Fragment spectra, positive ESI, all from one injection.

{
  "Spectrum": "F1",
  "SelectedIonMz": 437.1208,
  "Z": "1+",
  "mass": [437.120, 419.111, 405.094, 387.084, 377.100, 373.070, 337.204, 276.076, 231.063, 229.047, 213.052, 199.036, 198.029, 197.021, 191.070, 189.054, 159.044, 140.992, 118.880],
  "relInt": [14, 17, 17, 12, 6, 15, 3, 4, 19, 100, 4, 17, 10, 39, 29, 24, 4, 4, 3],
  "ann": ["precursor", "C22H20NaO7+", "C21H18NaO7+", "", "C20H18NaO6+", "", "", "", "C11H12NaO4+", "C11H10NaO4+", "", "C10H8NaO3+", "C10H7NaO3+•", "C10H6NaO3+", "C11H11O3+", "C11H9O3+", "C10H7O2+", "", ""]
}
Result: Likely formula C22H22O8 ([M+Na]+, ion C22H22NaO8+). Estimated probability 0.91. RT = 5.0 min

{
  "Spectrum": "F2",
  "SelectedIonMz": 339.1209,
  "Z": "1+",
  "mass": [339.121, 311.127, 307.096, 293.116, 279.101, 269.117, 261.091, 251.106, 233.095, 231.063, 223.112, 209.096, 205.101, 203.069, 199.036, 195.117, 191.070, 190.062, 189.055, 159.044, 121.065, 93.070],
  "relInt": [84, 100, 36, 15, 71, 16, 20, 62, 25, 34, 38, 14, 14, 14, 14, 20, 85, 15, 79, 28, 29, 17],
  "ann": ["precursor", "C19H19O4+", "C19H15O4+", "", "C18H15O3+", "C17H17O3+", "C18H13O2+", "C17H15O2+", "", "", "C16H15O+", "C15H13O+", "C16H13+", "", "", "C15H15+", "C11H11O3+", "C11H10O3+•", "C11H9O3+", "C10H7O2+", "C8H9O+", "C7H9+"]
}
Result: Ion formula C20H19O5+; adduct and structure open. Estimated probability 0.99. RT = 5.0 min

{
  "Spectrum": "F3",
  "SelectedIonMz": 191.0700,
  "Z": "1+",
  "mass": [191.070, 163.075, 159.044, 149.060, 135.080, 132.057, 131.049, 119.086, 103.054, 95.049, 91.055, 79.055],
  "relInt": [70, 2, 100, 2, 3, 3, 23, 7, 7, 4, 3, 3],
  "ann": ["precursor", "C10H11O2+", "C10H7O2+", "C9H9O2+", "C9H11O+", "", "C9H7O+", "C9H11+", "C8H7+", "C6H7O+", "C7H7+", "C6H7+"]
}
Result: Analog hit: Sinapyl alcohol | COc1cc(C=CCO)cc(OC)c1O | [M+H-H2O]+ | delta -2.0157 | -H2. 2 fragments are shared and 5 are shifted. That gives C11H11O3+. The scaffold is a hypothesis. Possibly an in-source product of F1. RT = 5.0 min

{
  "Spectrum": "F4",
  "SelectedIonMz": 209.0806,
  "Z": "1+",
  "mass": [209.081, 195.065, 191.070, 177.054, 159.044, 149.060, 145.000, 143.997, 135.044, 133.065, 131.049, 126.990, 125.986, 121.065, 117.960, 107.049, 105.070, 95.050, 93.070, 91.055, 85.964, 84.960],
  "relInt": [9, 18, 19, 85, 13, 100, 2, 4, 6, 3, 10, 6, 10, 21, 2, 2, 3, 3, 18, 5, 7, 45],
  "ann": ["precursor", "C10H11O4+", "C11H11O3+", "C10H9O3+", "C10H7O2+", "C9H9O2+", "", "", "C8H7O2+", "", "C9H7O+", "", "", "C8H9O+", "", "", "", "", "C7H9+", "C7H7+", "", ""]
}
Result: Ion formula C11H13O4+; adduct and structure open. Estimated probability 1.00. RT = 5.0 min

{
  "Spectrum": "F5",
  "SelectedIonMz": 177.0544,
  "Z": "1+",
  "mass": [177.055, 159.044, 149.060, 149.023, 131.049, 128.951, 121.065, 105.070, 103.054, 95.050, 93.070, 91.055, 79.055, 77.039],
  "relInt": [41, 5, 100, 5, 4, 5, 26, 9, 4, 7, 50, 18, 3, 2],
  "ann": ["precursor", "C10H7O2+", "C9H9O2+", "C8H5O3+", "C9H7O+", "", "C8H9O+", "C8H9+", "", "C6H7O+", "C7H9+", "C7H7+", "", ""]
}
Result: Ion formula C10H9O3+; adduct and structure open. Class: Benzofurans. Estimated probability 1.00. RT = 5.0 min

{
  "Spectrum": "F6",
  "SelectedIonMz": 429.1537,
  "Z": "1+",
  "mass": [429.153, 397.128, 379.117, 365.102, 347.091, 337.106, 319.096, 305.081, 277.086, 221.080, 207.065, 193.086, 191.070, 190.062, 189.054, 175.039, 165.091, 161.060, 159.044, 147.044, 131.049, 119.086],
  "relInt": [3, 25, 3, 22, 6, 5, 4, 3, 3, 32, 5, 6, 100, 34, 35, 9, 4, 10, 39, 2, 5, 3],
  "ann": ["precursor", "C22H21O7+", "", "C21H17O6+", "C21H15O5+", "C20H17O5+", "", "", "", "C12H13O4+", "C11H11O4+", "C11H13O3+", "C11H11O3+", "C11H10O3+•", "C11H9O3+", "C10H7O3+", "", "C10H9O2+", "C10H7O2+", "", "C9H7O+", ""]
}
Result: Likely formula C23H24O8 ([M+H]+, ion C23H25O8+). Estimated probability 0.88. RT = 5.0 min.
Chance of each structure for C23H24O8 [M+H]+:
- COC(=O)C=Cc1ccc(OCOc2ccc(C=CC(=O)OC)cc2OC)c(OC)c1: 18%
- COC(=O)C=Cc1cc(OC)c2c(c1)C(C(=O)OC)C(c1ccc(OC)c(OC)c1)O2: 7%
- other: 75%

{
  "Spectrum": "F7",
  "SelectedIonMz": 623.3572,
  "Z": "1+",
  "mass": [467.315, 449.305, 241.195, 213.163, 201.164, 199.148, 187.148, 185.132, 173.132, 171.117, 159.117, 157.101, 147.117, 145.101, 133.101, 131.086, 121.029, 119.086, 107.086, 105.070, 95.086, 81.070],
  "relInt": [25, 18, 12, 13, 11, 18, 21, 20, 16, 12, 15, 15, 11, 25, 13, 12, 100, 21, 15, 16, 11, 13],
  "ann": ["C30H43O4+", "C30H41O3+", "", "C16H21+", "C15H21+", "C15H19+", "C14H19+", "C14H17+", "C13H17+", "C13H15+", "C12H15+", "C12H13+", "C11H15+", "C11H13+", "C10H13+", "C10H11+", "C7H5O2+", "C9H11+", "C8H11+", "C8H9+", "", "C6H9+"]
}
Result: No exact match. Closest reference: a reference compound, CC1(C)CCC2(C(=O)O)CCC3(C)C(=CCC4C5(C)CC(O)C(OC(=O)c6cc(O)c(O)c(O)c6)C(C)(C=O)C5CCC43C)C2C1O ([M+H]+ 655.3477), shifted by -31.9898 (-O2). 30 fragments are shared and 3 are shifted. So [M+H]+ of C37H50O8. The formula is firmer than the structure. RT = 5.1 min

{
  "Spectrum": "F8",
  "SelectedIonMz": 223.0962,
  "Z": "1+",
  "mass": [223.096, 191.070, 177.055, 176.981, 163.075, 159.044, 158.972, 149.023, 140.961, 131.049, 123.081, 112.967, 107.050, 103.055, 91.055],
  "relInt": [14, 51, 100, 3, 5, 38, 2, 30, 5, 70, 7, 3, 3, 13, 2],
  "ann": ["precursor", "C11H11O3+", "C10H9O3+", "", "C10H11O2+", "C10H7O2+", "", "C8H5O3+", "", "C9H7O+", "C8H11O+", "", "", "C8H7+", ""]
}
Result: Likely formula C12H14O4 ([M+H]+, ion C12H15O4+). Estimated probability 0.90. RT = 5.1 min.
Chance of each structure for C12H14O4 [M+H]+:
- dimethyl 2-benzylpropanedioate, COC(=O)C(Cc1ccccc1)C(=O)OC: 6%
- dimethyl 3,3a,6,6a-tetrahydropentalene-1,4-dicarboxylate, COC(=O)C1=CCC2C(C(=O)OC)=CCC12: 4%
- other: 90%

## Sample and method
Sample origin: Stachytarpheta cayennensis
Instrument: Q Exactive
Preparation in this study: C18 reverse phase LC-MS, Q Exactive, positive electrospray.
Latitude and longitude as deposited: 21.59 N, 157.96 W
Extract: methanol-water (4:1)
Method: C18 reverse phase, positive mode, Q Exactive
Material: plant
Data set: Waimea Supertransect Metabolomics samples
